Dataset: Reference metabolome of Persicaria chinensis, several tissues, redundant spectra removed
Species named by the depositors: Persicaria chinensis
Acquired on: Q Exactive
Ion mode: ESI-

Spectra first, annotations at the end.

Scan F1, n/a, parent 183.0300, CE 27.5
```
124.017 / 100 [C6H4O3-•]
168.007 / 98 [C7H4O5-•]
183.030 / 30 [C8H7O5- precursor]
139.040 / 17 [C7H7O3- (loss of CO2)]
139.004 / 7
123.009 / 4
169.010 / 4
111.009 / 4
125.020 / 4
```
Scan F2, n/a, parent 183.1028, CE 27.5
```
153.092 / 100 [C9H13O2- (loss of CH2O)]
183.103 / 61 [C10H15O3- precursor]
71.050 / 5 [C4H7O-]
165.092 / 5 [C10H13O2- (loss of H2O)]
107.087 / 5 [C8H11- (loss of C2H4O3)]
154.096 / 4
135.081 / 4
```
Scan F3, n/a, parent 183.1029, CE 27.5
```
69.035 / 100 [C4H5O-]
183.103 / 48 [C10H15O3- precursor]
57.035 / 42 [C3H5O-]
139.113 / 40 [C9H15O- (loss of CO2)]
69.098 / 37
71.050 / 31 [C4H7O-]
111.082 / 31 [C7H11O- (loss of C3H4O2)]
168.006 / 16
123.082 / 14 [C8H11O- (loss of C2H4O2)]
167.994 / 12
113.061 / 9 [C6H9O2- (loss of C4H6O)]
140.011 / 9
124.016 / 6
117.843 / 5
```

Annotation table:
F1 (183.0300): C8H7O5-; most likely C8H8O5 as [M-H]-. No structure assigned.
F2 (183.1028): Composition C10H15O3-; not identified further.
F3 (183.1029): Composition C10H15O3-; not identified further.
